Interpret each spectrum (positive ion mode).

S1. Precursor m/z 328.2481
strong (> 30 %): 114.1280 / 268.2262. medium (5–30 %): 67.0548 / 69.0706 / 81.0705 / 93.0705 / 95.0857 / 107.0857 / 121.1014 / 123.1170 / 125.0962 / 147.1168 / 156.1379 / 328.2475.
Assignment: Ion formula C18H34NO4+; adduct and structure open. RT 10.6 min.

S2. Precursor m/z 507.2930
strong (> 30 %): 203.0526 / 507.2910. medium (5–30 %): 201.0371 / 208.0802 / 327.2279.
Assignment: C26H44NaO8+; most likely C26H44O8 as [M+Na]+. No structure assigned. Likely class: Prenol lipids. RT 10.6 min.

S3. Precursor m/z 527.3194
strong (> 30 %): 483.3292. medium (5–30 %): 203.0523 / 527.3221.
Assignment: No confident match or formula. RT 10.6 min.

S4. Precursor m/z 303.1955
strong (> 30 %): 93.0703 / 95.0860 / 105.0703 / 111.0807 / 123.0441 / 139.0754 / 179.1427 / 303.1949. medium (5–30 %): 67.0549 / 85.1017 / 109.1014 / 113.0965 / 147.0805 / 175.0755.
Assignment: Ion formula C19H27O3+; adduct and structure open. RT 10.7 min.

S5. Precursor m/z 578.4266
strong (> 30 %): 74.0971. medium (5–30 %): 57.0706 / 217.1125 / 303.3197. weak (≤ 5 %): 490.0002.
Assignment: Not annotated. RT 10.8 min.

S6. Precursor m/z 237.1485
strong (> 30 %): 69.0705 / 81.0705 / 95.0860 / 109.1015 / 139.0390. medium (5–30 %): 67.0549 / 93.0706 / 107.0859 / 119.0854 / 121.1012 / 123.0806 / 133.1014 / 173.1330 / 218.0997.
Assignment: C14H21O3+; most likely C14H20O3 as [M+H]+. No structure assigned. RT 10.8 min.
Ranked candidates for C14H20O3 [M+H]+: 6% 3-[(E)-dec-1-enyl]furan-2,5-dione, CCCCCCCCC=CC1=CC(=O)OC1=O; 5% 3-(8-methylnon-1-enyl)furan-2,5-dione, CC(C)CCCCCC=CC1=CC(=O)OC1=O; 4% 3-[(3E,7E)-deca-3,7-dien-2-yl]oxolane-2,5-dione, CCC=CCCC=CC(C)C1CC(=O)OC1=O; 85% not listed

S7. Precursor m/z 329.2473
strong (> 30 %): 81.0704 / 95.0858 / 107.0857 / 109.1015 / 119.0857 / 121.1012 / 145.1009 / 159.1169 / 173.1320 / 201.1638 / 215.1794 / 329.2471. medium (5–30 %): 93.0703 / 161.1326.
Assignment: Ion formula C22H33O2+; adduct and structure open. RT 10.9 min.

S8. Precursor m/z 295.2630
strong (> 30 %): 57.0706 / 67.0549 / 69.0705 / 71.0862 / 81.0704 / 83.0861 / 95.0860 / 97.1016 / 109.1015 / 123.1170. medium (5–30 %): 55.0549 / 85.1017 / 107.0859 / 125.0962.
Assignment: Ion formula C19H35O2+; adduct and structure open. Likely class: Fatty Acyls. RT 10.9 min.

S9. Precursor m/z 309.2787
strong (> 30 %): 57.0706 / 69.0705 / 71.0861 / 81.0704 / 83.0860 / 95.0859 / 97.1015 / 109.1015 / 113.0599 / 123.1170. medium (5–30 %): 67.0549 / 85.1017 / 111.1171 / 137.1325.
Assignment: Ion formula C20H37O2+; adduct and structure open. RT 10.9 min.

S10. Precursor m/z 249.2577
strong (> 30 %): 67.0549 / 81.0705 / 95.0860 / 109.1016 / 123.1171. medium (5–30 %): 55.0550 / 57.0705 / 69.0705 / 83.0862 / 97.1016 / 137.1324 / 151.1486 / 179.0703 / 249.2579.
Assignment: Ion formula C18H33+; adduct and structure open. RT 10.9 min.

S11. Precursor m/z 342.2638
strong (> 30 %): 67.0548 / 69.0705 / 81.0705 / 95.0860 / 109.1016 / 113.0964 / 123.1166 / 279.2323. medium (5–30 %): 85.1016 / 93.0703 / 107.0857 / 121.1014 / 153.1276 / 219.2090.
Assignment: Ion formula C19H36NO4+; adduct and structure open. RT 10.9 min.

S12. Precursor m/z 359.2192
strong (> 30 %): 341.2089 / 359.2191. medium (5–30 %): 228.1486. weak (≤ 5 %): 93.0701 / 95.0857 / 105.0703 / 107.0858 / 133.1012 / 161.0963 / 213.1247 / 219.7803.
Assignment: C20H32NaO4+; most likely C20H32O4 as [M+Na]+. No structure assigned. RT 10.9 min.

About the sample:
Species: Chlorogloeopsis fritschii PCC 6912
Acquired on: Q Exactive HF
This injection: extract: solid phase extraction; setting: shaking flask culture; material: culture supernatant
Dataset: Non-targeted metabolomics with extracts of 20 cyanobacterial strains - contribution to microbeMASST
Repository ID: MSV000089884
